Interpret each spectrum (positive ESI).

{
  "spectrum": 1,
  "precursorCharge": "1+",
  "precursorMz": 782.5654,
  "ms2": [[782.566,291,"C42H82NNaO8P+ precursor"],[780.561,29],[725.521,25],[725.413,22],[724.498,161],[723.492,234,"C39H73NaO8P+ (loss of C3H9N)"],[721.469,24],[601.513,24],[600.497,135,"C36H67NNaO4+"],[599.500,348],[597.478,40],[579.523,39],[578.518,110],[577.513,272,"C35H70NaO4+"],[577.407,23],[575.499,23],[467.258,56],[467.212,26],[441.227,22],[265.254,53],[240.239,20],[239.234,25],[226.937,24],[216.922,28],[185.081,24],[184.073,412],[164.995,50],[147.987,38],[146.981,999,"C2H5NaO4P+"],[125.000,23]]
}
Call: Ion C42H82NNaO8P+, likely [M+Na]+ of C42H82NO8P; structure open. Class: Glycerophospholipids. Confidence 0.94. Eluted at 9.7 min.

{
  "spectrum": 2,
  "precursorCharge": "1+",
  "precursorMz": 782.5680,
  "ms2": [[782.579,194],[780.547,30],[725.502,67],[724.506,117],[723.497,274],[723.384,54],[721.426,31],[600.492,120,"C36H67NNaO4+"],[600.432,38],[599.505,223,"C39H67O4+"],[597.493,59],[597.424,26],[578.523,110],[578.465,31],[577.508,193],[577.437,25],[577.398,27],[575.483,32],[467.258,87],[467.193,24],[467.124,27],[441.236,35],[441.161,25],[286.984,25],[265.242,56],[263.247,25],[239.240,25],[226.952,89],[200.954,36],[185.079,25],[184.067,309],[177.166,26],[164.992,50,"C2H7NaO5P+"],[146.981,999,"C2H5NaO4P+"],[146.941,57],[121.096,31]]
}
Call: [M+Na]+ of PC 34:1, C42H82NO8P. Confidence 0.90. Eluted at 10.3 min.

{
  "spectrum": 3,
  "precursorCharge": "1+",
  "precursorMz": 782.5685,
  "ms2": [[780.573,32],[725.479,87],[724.482,118],[724.382,38],[723.494,246,"C39H73NaO8P+ (loss of C3H9N)"],[723.372,28],[601.529,35],[601.473,37],[600.502,188],[600.446,51],[599.502,407],[599.404,35],[598.479,49],[597.485,53],[578.526,124],[577.509,175],[526.315,37],[512.978,28],[478.321,29],[467.255,31],[385.984,28],[270.994,32],[266.253,48],[265.250,36],[239.241,33],[239.204,32],[226.948,116],[184.070,256],[175.018,40],[164.987,65],[147.982,46],[147.934,30],[146.983,999,"C4H4O4P+"],[137.049,32],[121.108,36],[109.100,39]]
}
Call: Ion C42H82NNaO8P+, likely [M+Na]+ of C42H82NO8P; structure open. Class: Glycerophospholipids. Confidence 0.90. Eluted at 10.8 min.

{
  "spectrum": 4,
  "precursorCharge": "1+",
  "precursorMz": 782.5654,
  "ms2": [[782.564,374,"C42H82NNaO8P+ precursor"],[780.553,36],[725.499,34],[724.489,161,"C38H72NNaO8P+ (loss of C4H10)"],[723.492,350,"C39H73NaO8P+ (loss of C3H9N)"],[723.333,22],[722.478,23],[721.465,30],[601.505,37],[600.500,174],[599.496,485],[598.496,24],[597.471,43],[579.521,34],[578.517,104],[577.514,287],[575.506,30],[468.258,21],[467.248,50],[265.253,37],[239.234,35],[185.074,34],[184.072,590],[164.992,66,"C2H7NaO5P+"],[147.984,21],[146.981,999,"C2H5NaO4P+"],[109.097,22]]
}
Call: Ion formula C42H82NNaO8P+; adduct and structure open. Class: Glycerophospholipids. Confidence 1.00. Eluted at 12.1 min.

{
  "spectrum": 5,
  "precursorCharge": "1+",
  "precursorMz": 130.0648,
  "ms2": [[130.064,999,"C9H8N+ precursor"],[108.911,84],[103.054,169,"C8H7+ (loss of HCN)"],[103.031,50]]
}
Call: Ion formula C9H8N+; adduct and structure open. Confidence 1.00. Eluted at 12.7 min.

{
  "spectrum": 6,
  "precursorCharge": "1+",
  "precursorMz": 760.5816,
  "ms2": [[739.994,63],[739.945,58],[722.961,41],[721.954,69],[719.967,39],[695.974,127],[693.970,29],[677.969,113],[647.898,29],[622.040,51],[621.982,50],[601.997,43],[600.778,39],[597.995,27],[564.031,43],[540.015,90],[477.979,34],[415.037,63],[359.028,142],[355.067,42],[324.998,27],[301.058,38],[300.054,30],[299.060,61],[299.041,57],[281.058,29],[239.087,46],[225.045,51],[222.098,26],[185.074,88],[184.073,999,"C5H15NO4P+"],[184.027,56],[168.053,52],[167.049,51,"C12H7O+"],[140.102,28],[124.997,26]]
}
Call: phosphatidylcholine; PC 34:1; C42H82NO8P; [M+H]+. Sum composition; the individual chains are not resolved. Eluted at 12.7 min.

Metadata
Source given for the study: animalia
Mass spectrometer: maXis
Preparation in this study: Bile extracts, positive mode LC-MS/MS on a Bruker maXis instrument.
Material: bile
Method: positive mode LC-MS/MS, maXis
Project: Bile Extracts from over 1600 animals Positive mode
